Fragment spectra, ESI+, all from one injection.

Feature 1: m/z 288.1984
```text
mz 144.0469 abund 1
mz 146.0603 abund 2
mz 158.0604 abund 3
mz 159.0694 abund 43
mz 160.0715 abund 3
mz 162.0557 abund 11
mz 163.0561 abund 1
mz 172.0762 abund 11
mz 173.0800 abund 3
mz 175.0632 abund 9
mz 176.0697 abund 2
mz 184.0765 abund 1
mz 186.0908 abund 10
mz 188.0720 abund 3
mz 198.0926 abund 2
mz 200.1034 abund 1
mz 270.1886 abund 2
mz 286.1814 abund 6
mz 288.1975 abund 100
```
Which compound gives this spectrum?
Composition C18H26NO2+; not identified further. Class: Quinolines and derivatives. RT = 269 s.
Assigned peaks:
  158.0604: C10H8NO+ (loss of C8H18O)
  162.0557: C9H8NO2+ (loss of C9H18)
  172.0762: C11H10NO+ (loss of C7H16O)
  176.0697: C10H10NO2+ (loss of C8H16)
  186.0908: C12H12NO+ (loss of C6H14O)
  188.0720: C11H10NO2+ (loss of C7H16)
  288.1975: precursor

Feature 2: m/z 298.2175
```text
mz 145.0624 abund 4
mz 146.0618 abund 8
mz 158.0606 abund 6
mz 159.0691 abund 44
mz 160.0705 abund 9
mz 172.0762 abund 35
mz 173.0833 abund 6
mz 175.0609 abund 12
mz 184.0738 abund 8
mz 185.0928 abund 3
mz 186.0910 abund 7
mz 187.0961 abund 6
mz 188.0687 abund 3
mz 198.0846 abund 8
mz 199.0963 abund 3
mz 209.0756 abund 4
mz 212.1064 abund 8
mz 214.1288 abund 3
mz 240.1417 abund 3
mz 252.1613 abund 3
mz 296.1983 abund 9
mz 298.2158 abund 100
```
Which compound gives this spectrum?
Ion C20H28NO+, likely [M+H]+ of C20H27NO; structure open. Class: Quinolines and derivatives. RT = 265 s.
Assigned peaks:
  146.0618: C9H8NO+ (loss of C11H20)
  158.0606: C10H8NO+ (loss of C10H20)
  172.0762: C11H10NO+ (loss of C9H18)
  184.0738: C12H10NO+ (loss of C8H18)
  186.0910: C12H12NO+ (loss of C8H16)
  212.1064: C14H14NO+ (loss of C6H14)
  298.2158: precursor
Possible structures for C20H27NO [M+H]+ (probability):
  2-undec-3-enyl-1H-quinolin-4-one, CCCCCCCC=CCCc1cc(=O)c2ccccc2[nH]1: 0.30
  3-ethyl-2-non-1-enyl-1H-quinolin-4-one, CCCCCCCC=Cc1[nH]c2ccccc2c(=O)c1CC: 0.07
  4-heptyl-2,3,4,10-tetrahydro-1H-acridin-9-one, CCCCCCCC1CCCc2c1[nH]c1ccccc1c2=O: 0.04
  none of these: 0.59

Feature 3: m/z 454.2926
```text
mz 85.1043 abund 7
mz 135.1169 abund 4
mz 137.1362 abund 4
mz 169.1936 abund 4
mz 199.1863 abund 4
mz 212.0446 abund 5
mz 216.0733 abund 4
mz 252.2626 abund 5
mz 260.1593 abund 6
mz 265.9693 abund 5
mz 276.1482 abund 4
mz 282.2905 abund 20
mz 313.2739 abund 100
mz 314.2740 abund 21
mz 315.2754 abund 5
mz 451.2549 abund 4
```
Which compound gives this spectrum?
Composition C21H45NO7P+; not identified further. Class: Glycerophospholipids. RT = 285 s.
Assigned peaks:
  313.2739: C19H37O3+ (loss of C2H8NO4P)

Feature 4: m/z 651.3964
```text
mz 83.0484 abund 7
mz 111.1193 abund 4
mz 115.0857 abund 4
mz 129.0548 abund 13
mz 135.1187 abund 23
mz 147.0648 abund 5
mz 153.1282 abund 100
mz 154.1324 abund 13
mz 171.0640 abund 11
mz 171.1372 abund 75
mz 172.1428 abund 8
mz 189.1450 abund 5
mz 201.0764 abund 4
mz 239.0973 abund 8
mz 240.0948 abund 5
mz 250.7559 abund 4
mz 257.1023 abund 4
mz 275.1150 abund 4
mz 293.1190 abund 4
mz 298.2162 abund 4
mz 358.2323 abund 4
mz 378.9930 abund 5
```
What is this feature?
Ion C32H59O13+, likely [M+H]+ of C32H58O13; structure open. Class: Fatty Acyls. RT = 282 s.
Assigned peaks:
  83.0484: C5H7O+
  129.0548: C6H9O3+
  135.1187: C10H15+
  147.0648: C6H11O4+
  153.1282: C10H17O+
  171.0640: C8H11O4+
  171.1372: C10H19O2+
  275.1150: C12H19O7+
  293.1190: C19H17O3+
Possible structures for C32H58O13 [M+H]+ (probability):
  Rha-Rha-C10-C10, CCCCCCCC(CC(=O)O)OC(=O)CC(CCCCCCC)OC1OC(C)C(O)C(O)C1OC1OC(C)C(O)C(O)C1O: 0.49
  CCCCCCCC(CC(=O)O)OC(=O)CC(CCCCCCC)OC1OC(C)C(O)C(OC2OC(C)C(O)C(O)C2O)C1O: 0.10
  none of these: 0.41

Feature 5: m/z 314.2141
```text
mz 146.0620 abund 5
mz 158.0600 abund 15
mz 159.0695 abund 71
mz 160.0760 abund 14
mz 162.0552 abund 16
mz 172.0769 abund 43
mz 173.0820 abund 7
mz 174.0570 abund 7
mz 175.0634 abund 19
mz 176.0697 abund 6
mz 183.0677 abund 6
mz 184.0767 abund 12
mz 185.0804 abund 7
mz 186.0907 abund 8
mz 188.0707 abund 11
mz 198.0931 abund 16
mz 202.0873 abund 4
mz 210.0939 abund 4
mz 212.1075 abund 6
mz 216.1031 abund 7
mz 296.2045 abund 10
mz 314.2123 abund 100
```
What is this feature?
Ion C20H28NO2+, likely [M+H]+ of C20H27NO2; structure open. Class: Quinolines and derivatives. RT = 283 s.
Assigned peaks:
  158.0600: C10H8NO+ (loss of C10H20O)
  160.0760: C10H10NO+ (loss of C10H18O)
  162.0552: C9H8NO2+ (loss of C11H20)
  172.0769: C11H10NO+ (loss of C9H18O)
  174.0570: C10H8NO2+ (loss of C10H20)
  184.0767: C12H10NO+ (loss of C8H18O)
  186.0907: C12H12NO+ (loss of C8H16O)
  188.0707: C11H10NO2+ (loss of C9H18)
  198.0931: C13H12NO+ (loss of C7H16O)
  202.0873: C12H12NO2+ (loss of C8H16)
  212.1075: C14H14NO+ (loss of C6H14O)
  216.1031: C13H14NO2+ (loss of C7H14)
  314.2123: precursor
Possible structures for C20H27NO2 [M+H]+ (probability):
  2-((Z)-undec-4'-enyl)-4-hydroxyquinoline N-oxide, CCCCCCC=CCCCc1cc(O)c2ccccc2[n+]1[O-]: 0.30
  none of these: 0.70

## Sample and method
Species: Pseudomonas aeruginosa
Acquired on: microTOF LC
Preparation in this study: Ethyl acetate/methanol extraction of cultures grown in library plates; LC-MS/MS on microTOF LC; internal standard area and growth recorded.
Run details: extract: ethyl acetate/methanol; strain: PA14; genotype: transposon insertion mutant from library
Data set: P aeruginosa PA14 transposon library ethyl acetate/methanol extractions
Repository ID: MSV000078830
